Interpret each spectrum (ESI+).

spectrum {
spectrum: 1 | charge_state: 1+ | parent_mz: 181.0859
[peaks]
> mz:79.0545 int:22 [C6H7+]
> mz:85.0285 int:28
> mz:93.0699 int:64 [C7H9+ (C3H4O3 lost)]
> mz:95.0491 int:200 [C6H7O+ (C4H6O2 lost)]
> mz:97.0648 int:26 [C6H9O+ (C4H4O2 lost)]
> mz:99.0441 int:48 [C5H7O2+ (C5H6O lost)]
> mz:107.0855 int:42 [C8H11+ (C2H2O3 lost)]
> mz:111.0804 int:35 [C7H11O+ (C3H2O2 lost)]
> mz:121.0648 int:50
> mz:121.1012 int:83
> mz:123.0440 int:1000 [C7H7O2+ (C3H6O lost)]
> mz:123.0798 int:25
> mz:125.0596 int:21
> mz:135.0804 int:95 [C9H11O+ (CH2O2 lost)]
> mz:135.1166 int:29
> mz:139.0754 int:28 [C8H11O2+ (C2H2O lost)]
> mz:153.0910 int:34 [C9H13O2+ (CO lost)]
> mz:163.0753 int:84 [C10H11O2+ (H2O lost)]
> mz:163.1118 int:55
> mz:171.0653 int:63
> mz:181.0858 int:249 [C10H13O3+ (precursor)]
}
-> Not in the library, but it fragments like Vanillin (COc1cc(C=O)ccc1O) offset by +28.0313 = +C2H4. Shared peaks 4, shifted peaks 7. Formula C10H12O3, [M+H]+. The scaffold is a hypothesis. Retention time: 185 s.

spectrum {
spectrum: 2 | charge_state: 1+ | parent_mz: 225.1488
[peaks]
> mz:81.0701 int:224 [C6H9+]
> mz:83.0494 int:126 [C5H7O+]
> mz:85.0650 int:150 [C5H9O+]
> mz:95.0491 int:208 [C6H7O+]
> mz:95.0858 int:322 [C7H11+]
> mz:97.0649 int:128 [C6H9O+]
> mz:105.0698 int:271 [C8H9+]
> mz:107.0856 int:248 [C8H11+]
> mz:109.0650 int:477 [C7H9O+]
> mz:113.0598 int:121 [C6H9O2+]
> mz:119.0858 int:185
> mz:121.1012 int:177
> mz:125.0963 int:211
> mz:133.1012 int:152 [C10H13+ (C3H8O3 lost)]
> mz:137.0963 int:135 [C9H13O+ (C4H8O2 lost)]
> mz:139.1118 int:207 [C9H15O+ (C4H6O2 lost)]
> mz:147.1169 int:321
> mz:149.0962 int:234 [C10H13O+ (C3H8O2 lost)]
> mz:165.1275 int:1000 [C11H17O+ (C2H4O2 lost)]
> mz:167.1067 int:424 [C10H15O2+ (C3H6O lost)]
> mz:207.1385 int:452 [C13H19O2+ (H2O lost)]
> mz:225.1483 int:216 [C13H21O3+ (precursor)]
}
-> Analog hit: 3-hydroxy-4-decenoic acid | CCCCCC=CC(O)CC(=O)O | [M+H-H2O]+ | delta +56.0262 | +C3H4O. (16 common, 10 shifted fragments) That gives C13H21O3+. The scaffold is a hypothesis. Retention time: 280 s.

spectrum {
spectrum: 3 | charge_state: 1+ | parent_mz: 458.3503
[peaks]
> mz:81.0702 int:64 [C6H9+]
> mz:85.1013 int:254 [C6H13+]
> mz:89.0597 int:917
> mz:91.0543 int:115 [C7H7+]
> mz:93.0700 int:314 [C7H9+]
> mz:95.0491 int:53 [C6H7O+]
> mz:95.0858 int:72 [C7H11+]
> mz:107.0857 int:67 [C8H11+]
> mz:119.0859 int:69 [C9H11+]
> mz:121.0647 int:1000 [C8H9O+]
> mz:121.1012 int:57
> mz:133.0859 int:341
> mz:135.0810 int:73 [C9H11O+]
> mz:147.0800 int:116 [C10H11O+]
> mz:149.0957 int:100 [C10H13O+]
> mz:165.0909 int:430 [C10H13O2+]
> mz:177.1118 int:66
> mz:209.1184 int:109
> mz:247.2059 int:218 [C17H27O+]
> mz:291.2313 int:183
> mz:315.1796 int:600 [C16H27O6+]
> mz:441.3197 int:223 [C25H45O6+ (NH3 lost)]
}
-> C25H48NO6+; most likely C25H44O6 as [M+NH4]+. No structure assigned. (p = 0.95). Retention time: 385 s.
Ranked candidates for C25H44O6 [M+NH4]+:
  CCCCCCC(C)(C)c1ccc(OCCOCCOCCOCCOCCO)cc1: 0.15
  CCCCCCCCCc1ccc(OCCOCCOCCOCCOCCO)cc1: 0.12
  something else: 0.73

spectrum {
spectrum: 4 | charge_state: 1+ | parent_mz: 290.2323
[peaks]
> mz:87.0711 int:17
> mz:88.0759 int:109
> mz:99.0437 int:24 [C5H7O2+]
> mz:102.0914 int:28
> mz:106.0862 int:51
> mz:109.1011 int:19 [C8H13+]
> mz:115.9464 int:20
> mz:117.9297 int:23
> mz:123.0806 int:22
> mz:125.0956 int:25
> mz:139.0889 int:21
> mz:209.1531 int:43 [C13H21O2+ (C2H11NO2 lost)]
> mz:227.1645 int:23 [C13H23O3+ (C2H9NO lost)]
> mz:272.1680 int:17
> mz:272.2227 int:366 [C15H30NO3+ (H2O lost)]
> mz:290.2328 int:1000 [C15H32NO4+ (precursor)]
}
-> The ion is C15H32NO4+. (p = 0.99). Retention time: 180 s.

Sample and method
Species named by the depositors: Homo sapiens
Instrument: Q Exactive
Sample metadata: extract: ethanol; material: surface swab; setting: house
Data set: Homechem LCMS data
Tags: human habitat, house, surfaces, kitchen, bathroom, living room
